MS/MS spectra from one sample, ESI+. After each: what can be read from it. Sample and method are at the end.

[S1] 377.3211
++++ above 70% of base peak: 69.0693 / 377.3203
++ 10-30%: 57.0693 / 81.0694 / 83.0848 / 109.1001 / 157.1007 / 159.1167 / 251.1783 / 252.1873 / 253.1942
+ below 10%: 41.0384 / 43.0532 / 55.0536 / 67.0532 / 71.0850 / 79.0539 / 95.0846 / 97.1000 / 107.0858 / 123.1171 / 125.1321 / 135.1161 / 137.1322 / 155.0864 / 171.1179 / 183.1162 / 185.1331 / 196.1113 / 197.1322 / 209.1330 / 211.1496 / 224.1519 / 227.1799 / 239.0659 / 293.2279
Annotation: Ion formula C28H41+; adduct and structure open. Likely class: Steroids and steroid derivatives. RT 7.9 min.
Peaks:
55.0536 = C4H7+
57.0693 = C4H9+
67.0532 = C5H7+
69.0693 = C5H9+
71.0850 = C5H11+
79.0539 = C6H7+
81.0694 = C6H9+
83.0848 = C6H11+
95.0846 = C7H11+
97.1000 = C7H13+
107.0858 = C8H11+
109.1001 = C8H13+
125.1321 = C9H17+
135.1161 = C10H15+
137.1322 = C10H17+
157.1007 = C12H13+
159.1167 = C12H15+
183.1162 = C14H15+
197.1322 = C15H17+
209.1330 = C16H17+
251.1783 = C19H23+
252.1873 = C19H24+•
253.1942 = C19H25+
377.3203 = C28H41+ precursor

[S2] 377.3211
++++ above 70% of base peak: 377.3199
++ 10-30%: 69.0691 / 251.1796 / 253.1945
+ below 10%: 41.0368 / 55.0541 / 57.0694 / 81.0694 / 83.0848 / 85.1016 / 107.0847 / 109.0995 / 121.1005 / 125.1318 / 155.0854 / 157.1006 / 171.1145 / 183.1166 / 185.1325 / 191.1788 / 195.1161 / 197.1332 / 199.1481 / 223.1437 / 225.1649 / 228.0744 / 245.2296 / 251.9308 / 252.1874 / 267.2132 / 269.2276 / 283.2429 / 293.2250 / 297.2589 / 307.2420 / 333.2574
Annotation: Ion formula C28H41+; adduct and structure open. Likely class: Steroids and steroid derivatives. RT 7.9 min.
Peaks:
55.0541 = C4H7+
57.0694 = C4H9+
69.0691 = C5H9+
81.0694 = C6H9+
83.0848 = C6H11+
85.1016 = C6H13+
107.0847 = C8H11+
121.1005 = C9H13+
125.1318 = C9H17+
155.0854 = C12H11+
157.1006 = C12H13+
183.1166 = C14H15+
185.1325 = C14H17+
191.1788 = C14H23+
195.1161 = C15H15+
199.1481 = C15H19+
251.1796 = C19H23+
253.1945 = C19H25+
293.2250 = C22H29+
307.2420 = C23H31+
333.2574 = C25H33+
377.3199 = C28H41+ precursor

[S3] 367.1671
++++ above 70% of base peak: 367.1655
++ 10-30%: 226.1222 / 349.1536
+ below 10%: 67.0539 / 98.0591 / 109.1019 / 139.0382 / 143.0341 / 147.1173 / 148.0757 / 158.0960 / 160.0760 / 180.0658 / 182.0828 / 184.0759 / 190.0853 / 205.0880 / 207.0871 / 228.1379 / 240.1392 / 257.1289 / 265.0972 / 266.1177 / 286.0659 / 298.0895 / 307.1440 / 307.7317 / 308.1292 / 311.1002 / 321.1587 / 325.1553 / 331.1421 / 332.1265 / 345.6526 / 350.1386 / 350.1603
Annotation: Ion C21H23N2O4+, likely [M+H]+ of C21H22N2O4; structure open. Likely class: Isoindoles and derivatives. RT 8.0 min.
Possible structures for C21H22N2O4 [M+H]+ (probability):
Speradine a, CC(=O)C1=C(O)C2C3C4C(=O)N(C)c5cccc(c54)CC3C(C)(C)N2C1=O, p=0.39
something else, p=0.61
Peaks:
67.0539 = C5H7+
98.0591 = C5H8NO+
139.0382 = C7H7O3+
143.0341 = C6H7O4+
147.1173 = C11H15+
148.0757 = C9H10NO+
158.0960 = C11H12N+
160.0760 = C10H10NO+
180.0658 = C9H10NO3+
182.0828 = C12H10N2+•
184.0759 = C12H10NO+
190.0853 = C11H12NO2+
226.1222 = C15H16NO+
228.1379 = C15H18NO+
257.1289 = C15H17N2O2+
265.0972 = C16H13N2O2+
266.1177 = C17H16NO2+
307.1440 = C19H19N2O2+
311.1002 = C17H15N2O4+
321.1587 = C20H21N2O2+
325.1553 = C19H21N2O3+
331.1421 = C21H19N2O2+
332.1265 = C21H18NO3+
349.1536 = C21H21N2O3+
350.1386 = C21H20NO4+
350.1603 = C21H22N2O3+•
367.1655 = C21H23N2O4+ precursor

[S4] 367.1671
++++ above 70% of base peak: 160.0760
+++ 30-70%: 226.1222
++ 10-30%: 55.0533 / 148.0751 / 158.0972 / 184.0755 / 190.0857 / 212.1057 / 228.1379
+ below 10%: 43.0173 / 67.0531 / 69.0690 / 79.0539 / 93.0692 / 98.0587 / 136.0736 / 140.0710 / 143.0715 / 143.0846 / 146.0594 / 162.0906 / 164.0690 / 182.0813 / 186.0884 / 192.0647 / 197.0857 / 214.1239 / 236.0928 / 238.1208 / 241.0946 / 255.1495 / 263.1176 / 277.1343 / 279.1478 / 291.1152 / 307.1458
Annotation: Ion C21H23N2O4+, likely [M+H]+ of C21H22N2O4; structure open. RT 8.1 min.
Possible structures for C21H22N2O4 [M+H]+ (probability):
Speradine a, CC(=O)C1=C(O)C2C3C4C(=O)N(C)c5cccc(c54)CC3C(C)(C)N2C1=O, p=0.42
something else, p=0.58
Peaks:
43.0173 = C2H3O+
55.0533 = C4H7+
67.0531 = C5H7+
69.0690 = C5H9+
79.0539 = C6H7+
93.0692 = C7H9+
143.0846 = C11H11+
146.0594 = C9H8NO+
148.0751 = C9H10NO+
160.0760 = C10H10NO+
182.0813 = C9H12NO3+
184.0755 = C12H10NO+
190.0857 = C11H12NO2+
192.0647 = C10H10NO3+
212.1057 = C14H14NO+
226.1222 = C15H16NO+
228.1379 = C15H18NO+
238.1208 = C16H16NO+
255.1495 = C16H19N2O+
263.1176 = C17H15N2O+
277.1343 = C18H17N2O+
279.1478 = C18H19N2O+

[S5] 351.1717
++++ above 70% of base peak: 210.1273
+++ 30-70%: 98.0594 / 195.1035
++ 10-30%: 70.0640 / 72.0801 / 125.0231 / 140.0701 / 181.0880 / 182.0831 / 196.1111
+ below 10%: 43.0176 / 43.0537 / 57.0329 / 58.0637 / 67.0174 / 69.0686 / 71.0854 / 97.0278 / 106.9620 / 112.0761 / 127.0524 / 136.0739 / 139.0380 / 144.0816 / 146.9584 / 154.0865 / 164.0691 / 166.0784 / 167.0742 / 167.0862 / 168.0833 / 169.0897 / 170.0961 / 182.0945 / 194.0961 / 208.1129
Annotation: Ion C21H23N2O3+, likely [M+H]+ of C21H22N2O3; structure open. RT 8.0 min.
Peaks:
43.0176 = C2H3O+
43.0537 = C3H7+
57.0329 = C3H5O+
67.0174 = C4H3O+
70.0640 = C4H8N+
72.0801 = C4H10N+
97.0278 = C5H5O2+
98.0594 = C5H8NO+
125.0231 = C6H5O3+
139.0380 = C7H7O3+
140.0701 = C7H10NO2+
164.0691 = C9H10NO2+
181.0880 = C13H11N+•
182.0831 = C12H10N2+•
194.0961 = C14H12N+
195.1035 = C14H13N+•
196.1111 = C14H14N+
210.1273 = C15H16N+

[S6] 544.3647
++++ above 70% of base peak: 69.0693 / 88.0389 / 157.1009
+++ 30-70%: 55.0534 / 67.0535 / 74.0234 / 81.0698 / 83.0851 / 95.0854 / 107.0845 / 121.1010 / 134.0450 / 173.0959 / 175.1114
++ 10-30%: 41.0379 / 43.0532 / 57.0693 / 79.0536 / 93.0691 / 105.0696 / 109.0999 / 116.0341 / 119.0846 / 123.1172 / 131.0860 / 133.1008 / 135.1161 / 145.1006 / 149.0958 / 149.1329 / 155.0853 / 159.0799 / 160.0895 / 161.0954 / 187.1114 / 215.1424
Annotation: Ion formula C32H50NO6+; adduct and structure open. RT 7.9 min.
Peaks:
41.0379 = C3H5+
43.0532 = C3H7+
55.0534 = C4H7+
57.0693 = C4H9+
67.0535 = C5H7+
69.0693 = C5H9+
74.0234 = C2H4NO2+
79.0536 = C6H7+
81.0698 = C6H9+
83.0851 = C6H11+
88.0389 = C3H6NO2+
93.0691 = C7H9+
95.0854 = C7H11+
105.0696 = C8H9+
107.0845 = C8H11+
109.0999 = C8H13+
116.0341 = C4H6NO3+
119.0846 = C9H11+
121.1010 = C9H13+
123.1172 = C9H15+
131.0860 = C10H11+
133.1008 = C10H13+
134.0450 = C4H8NO4+
135.1161 = C10H15+
145.1006 = C11H13+
149.0958 = C10H13O+
149.1329 = C11H17+
155.0853 = C12H11+
157.1009 = C12H13+
159.0799 = C11H11O+
161.0954 = C11H13O+
173.0959 = C12H13O+
175.1114 = C12H15O+
187.1114 = C13H15O+
215.1424 = C15H19O+

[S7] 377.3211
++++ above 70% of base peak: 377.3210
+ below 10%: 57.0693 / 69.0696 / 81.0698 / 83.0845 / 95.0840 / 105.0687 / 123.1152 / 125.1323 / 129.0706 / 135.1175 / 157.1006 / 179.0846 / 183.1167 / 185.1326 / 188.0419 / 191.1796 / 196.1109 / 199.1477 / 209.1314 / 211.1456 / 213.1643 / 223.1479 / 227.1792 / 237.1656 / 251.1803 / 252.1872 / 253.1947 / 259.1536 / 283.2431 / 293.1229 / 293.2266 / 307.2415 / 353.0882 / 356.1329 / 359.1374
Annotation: Ion formula C28H41+; adduct and structure open. Likely class: Steroids and steroid derivatives. RT 7.9 min.
Possible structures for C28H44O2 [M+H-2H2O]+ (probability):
CC(C)C(C)C=CC(C)C1CC=C2C3=C(CCC21C)C1(C)CCC(O)CC1(O)CC3 (in silico), p=0.06
5,6-Epoxyergosterol, CC(C)C(C)C=CC(C)C1CCC2C3=CC4OC45CC(O)CCC5(C)C3CCC21C, p=0.05
CC1=C(C=CC2=CCCC3(C)C2CCC3C(C)C=CC(C)C(C)C)CC(O)CC1O, p=0.05
something else, p=0.84
Peaks:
57.0693 = C4H9+
69.0696 = C5H9+
81.0698 = C6H9+
83.0845 = C6H11+
105.0687 = C8H9+
125.1323 = C9H17+
157.1006 = C12H13+
179.0846 = C14H11+
183.1167 = C14H15+
185.1326 = C14H17+
191.1796 = C14H23+
199.1477 = C15H19+
209.1314 = C16H17+
213.1643 = C16H21+
223.1479 = C17H19+
227.1792 = C17H23+
252.1872 = C19H24+•
253.1947 = C19H25+
293.2266 = C22H29+
307.2415 = C23H31+
377.3210 = C28H41+ precursor

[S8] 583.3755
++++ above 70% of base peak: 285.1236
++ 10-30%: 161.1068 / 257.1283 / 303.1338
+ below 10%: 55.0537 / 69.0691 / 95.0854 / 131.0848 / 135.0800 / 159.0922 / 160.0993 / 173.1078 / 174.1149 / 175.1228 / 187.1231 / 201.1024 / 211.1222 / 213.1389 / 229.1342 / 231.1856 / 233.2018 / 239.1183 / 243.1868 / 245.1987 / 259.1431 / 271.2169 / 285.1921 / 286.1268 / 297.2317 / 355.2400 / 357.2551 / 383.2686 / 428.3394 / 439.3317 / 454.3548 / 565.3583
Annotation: Unknown. RT 8.0 min.

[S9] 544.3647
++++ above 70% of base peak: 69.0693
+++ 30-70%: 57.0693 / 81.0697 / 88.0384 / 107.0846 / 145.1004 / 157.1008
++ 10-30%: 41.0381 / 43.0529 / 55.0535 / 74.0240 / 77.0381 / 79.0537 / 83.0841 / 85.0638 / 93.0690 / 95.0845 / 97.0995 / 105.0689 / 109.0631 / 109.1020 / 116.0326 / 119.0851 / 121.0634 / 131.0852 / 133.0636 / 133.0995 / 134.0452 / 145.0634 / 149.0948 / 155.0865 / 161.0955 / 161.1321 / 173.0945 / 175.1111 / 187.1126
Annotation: Ion formula C32H50NO6+; adduct and structure open. RT 8.0 min.
Peaks:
41.0381 = C3H5+
55.0535 = C4H7+
57.0693 = C4H9+
69.0693 = C5H9+
74.0240 = C2H4NO2+
77.0381 = C6H5+
79.0537 = C6H7+
81.0697 = C6H9+
85.0638 = C5H9O+
88.0384 = C3H6NO2+
93.0690 = C7H9+
95.0845 = C7H11+
105.0689 = C8H9+
107.0846 = C8H11+
119.0851 = C9H11+
131.0852 = C10H11+
133.0636 = C9H9O+
134.0452 = C4H8NO4+
145.0634 = C10H9O+
145.1004 = C11H13+
149.0948 = C10H13O+
157.1008 = C12H13+
161.0955 = C11H13O+
161.1321 = C12H17+
175.1111 = C12H15O+

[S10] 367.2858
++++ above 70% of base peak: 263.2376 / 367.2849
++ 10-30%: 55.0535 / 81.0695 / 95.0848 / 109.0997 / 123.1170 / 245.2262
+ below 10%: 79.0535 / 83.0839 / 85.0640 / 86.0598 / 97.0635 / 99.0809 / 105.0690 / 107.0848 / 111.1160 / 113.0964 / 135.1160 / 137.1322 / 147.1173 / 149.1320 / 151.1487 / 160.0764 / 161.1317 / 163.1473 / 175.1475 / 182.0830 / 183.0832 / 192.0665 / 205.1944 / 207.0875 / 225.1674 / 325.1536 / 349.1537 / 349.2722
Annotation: Ion formula C22H39O4+; adduct and structure open. RT 8.1 min.
Peaks:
55.0535 = C4H7+
79.0535 = C6H7+
81.0695 = C6H9+
85.0640 = C5H9O+
95.0848 = C7H11+
99.0809 = C6H11O+
105.0690 = C8H9+
107.0848 = C8H11+
111.1160 = C8H15+
113.0964 = C7H13O+
123.1170 = C9H15+
135.1160 = C10H15+
137.1322 = C10H17+
147.1173 = C11H15+
149.1320 = C11H17+
151.1487 = C11H19+
161.1317 = C12H17+
163.1473 = C12H19+
175.1475 = C13H19+
205.1944 = C15H25+
245.2262 = C18H29+
263.2376 = C18H31O+
349.2722 = C22H37O3+
367.2849 = C22H39O4+ precursor

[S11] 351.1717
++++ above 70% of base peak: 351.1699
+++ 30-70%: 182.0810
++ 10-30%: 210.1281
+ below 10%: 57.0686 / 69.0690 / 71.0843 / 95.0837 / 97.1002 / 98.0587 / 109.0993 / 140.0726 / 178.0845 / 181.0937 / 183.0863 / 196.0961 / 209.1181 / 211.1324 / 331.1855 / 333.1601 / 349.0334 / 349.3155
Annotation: Ion formula C21H23N2O3+; adduct and structure open. RT 8.0 min.
Peaks:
69.0690 = C5H9+
182.0810 = C9H12NO3+
196.0961 = C10H14NO3+
210.1281 = C15H16N+
351.1699 = C21H23N2O3+ precursor

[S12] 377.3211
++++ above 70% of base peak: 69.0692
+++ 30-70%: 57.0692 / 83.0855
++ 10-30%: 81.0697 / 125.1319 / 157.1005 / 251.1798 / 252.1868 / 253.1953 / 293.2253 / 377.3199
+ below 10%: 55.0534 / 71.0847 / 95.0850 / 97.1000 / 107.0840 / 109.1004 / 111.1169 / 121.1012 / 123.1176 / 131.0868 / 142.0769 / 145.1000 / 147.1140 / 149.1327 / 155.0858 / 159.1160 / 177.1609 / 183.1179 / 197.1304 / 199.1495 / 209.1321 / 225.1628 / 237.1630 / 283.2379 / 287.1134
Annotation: Ion formula C28H41+; adduct and structure open. Likely class: Steroids and steroid derivatives. RT 7.9 min.
Peaks:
55.0534 = C4H7+
57.0692 = C4H9+
69.0692 = C5H9+
81.0697 = C6H9+
83.0855 = C6H11+
95.0850 = C7H11+
109.1004 = C8H13+
121.1012 = C9H13+
125.1319 = C9H17+
155.0858 = C12H11+
157.1005 = C12H13+
159.1160 = C12H15+
209.1321 = C16H17+
225.1628 = C17H21+
251.1798 = C19H23+
252.1868 = C19H24+•
253.1953 = C19H25+
293.2253 = C22H29+
377.3199 = C28H41+ precursor

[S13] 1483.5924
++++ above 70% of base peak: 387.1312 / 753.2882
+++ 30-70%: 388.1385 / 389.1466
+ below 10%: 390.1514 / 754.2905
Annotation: Not annotated. RT 8.1 min.

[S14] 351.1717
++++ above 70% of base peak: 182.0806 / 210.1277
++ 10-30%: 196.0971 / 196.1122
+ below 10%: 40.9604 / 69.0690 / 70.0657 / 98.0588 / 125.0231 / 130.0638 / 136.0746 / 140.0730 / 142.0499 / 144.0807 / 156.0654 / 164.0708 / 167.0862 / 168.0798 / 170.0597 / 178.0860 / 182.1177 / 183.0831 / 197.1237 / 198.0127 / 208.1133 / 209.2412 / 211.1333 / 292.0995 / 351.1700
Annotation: Ion formula C21H23N2O3+; adduct and structure open. RT 8.0 min.
Peaks:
98.0588 = C5H8NO+
144.0807 = C10H10N+
168.0798 = C12H10N+
182.0806 = C9H12NO3+
196.0971 = C10H14NO3+
196.1122 = C14H14N+
210.1277 = C15H16N+
351.1700 = C21H23N2O3+ precursor

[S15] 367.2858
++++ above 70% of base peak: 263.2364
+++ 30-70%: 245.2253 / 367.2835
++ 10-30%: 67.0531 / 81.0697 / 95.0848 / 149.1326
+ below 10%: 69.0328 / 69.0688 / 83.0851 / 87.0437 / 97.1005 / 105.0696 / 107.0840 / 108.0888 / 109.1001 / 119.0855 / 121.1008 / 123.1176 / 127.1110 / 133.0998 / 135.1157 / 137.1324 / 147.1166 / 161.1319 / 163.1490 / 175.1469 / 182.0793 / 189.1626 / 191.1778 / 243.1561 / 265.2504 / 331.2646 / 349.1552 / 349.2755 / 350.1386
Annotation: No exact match. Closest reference: MG 18:2 ([M+H]+ 355.2843), shifted by +12.0000 (+C). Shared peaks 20, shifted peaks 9. So [M+H]+ of C22H38O4. Treat the relationship as a lead only. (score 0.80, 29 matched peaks). RT 8.1 min.
Peaks:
81.0697 = C6H9+
83.0851 = C6H11+
95.0848 = C7H11+
97.1005 = C7H13+
105.0696 = C8H9+
109.1001 = C8H13+
119.0855 = C9H11+
121.1008 = C9H13+
135.1157 = C10H15+
137.1324 = C10H17+
147.1166 = C11H15+
149.1326 = C11H17+
161.1319 = C12H17+
175.1469 = C13H19+
189.1626 = C14H21+
191.1778 = C14H23+
245.2253 = C18H29+
263.2364 = C18H31O+
265.2504 = C18H33O+
367.2835 = C22H39O4+ precursor

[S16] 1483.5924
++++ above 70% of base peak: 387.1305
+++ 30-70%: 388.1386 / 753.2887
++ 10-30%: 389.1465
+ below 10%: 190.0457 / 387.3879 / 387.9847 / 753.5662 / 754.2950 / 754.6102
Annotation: Unknown. RT 8.2 min.

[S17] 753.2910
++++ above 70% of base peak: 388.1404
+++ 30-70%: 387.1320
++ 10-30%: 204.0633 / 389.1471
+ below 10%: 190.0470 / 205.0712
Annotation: Unknown. RT 8.1 min.

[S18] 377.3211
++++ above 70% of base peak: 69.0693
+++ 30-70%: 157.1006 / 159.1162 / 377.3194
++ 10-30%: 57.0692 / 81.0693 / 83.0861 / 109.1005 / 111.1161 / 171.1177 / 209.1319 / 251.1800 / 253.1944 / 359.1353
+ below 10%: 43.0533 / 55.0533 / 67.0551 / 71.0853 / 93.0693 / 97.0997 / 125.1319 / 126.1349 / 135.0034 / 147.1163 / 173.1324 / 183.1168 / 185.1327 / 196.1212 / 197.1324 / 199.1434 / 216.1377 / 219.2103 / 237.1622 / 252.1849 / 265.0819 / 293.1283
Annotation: Ion formula C28H41+; adduct and structure open. RT 8.0 min.
Possible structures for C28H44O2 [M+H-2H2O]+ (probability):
CC1=C(C=CC2=CCCC3(C)C2CCC3C(C)C=CC(C)C(C)C)CC(O)CC1O, p=0.06
CC(C)C(C)C=CC(C)C1CCC2C3=C(CCC21C)C1(C)CCC(O)CC1(O)C=C3 (in silico), p=0.05
something else, p=0.89
Peaks:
43.0533 = C3H7+
55.0533 = C4H7+
57.0692 = C4H9+
69.0693 = C5H9+
71.0853 = C5H11+
81.0693 = C6H9+
83.0861 = C6H11+
93.0693 = C7H9+
109.1005 = C8H13+
111.1161 = C8H15+
125.1319 = C9H17+
147.1163 = C11H15+
157.1006 = C12H13+
159.1162 = C12H15+
173.1324 = C13H17+
183.1168 = C14H15+
185.1327 = C14H17+
197.1324 = C15H17+
209.1319 = C16H17+
219.2103 = C16H27+
237.1622 = C18H21+
251.1800 = C19H23+
253.1944 = C19H25+
377.3194 = C28H41+ precursor

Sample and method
The study covers: Aspergillus parvulus, Aspergillus christenseniae, Talaromyces islandicus, Penicillium cf. griseofulvum
Mass spectrometer: 6545 Q-TOF LC/MS
Dataset: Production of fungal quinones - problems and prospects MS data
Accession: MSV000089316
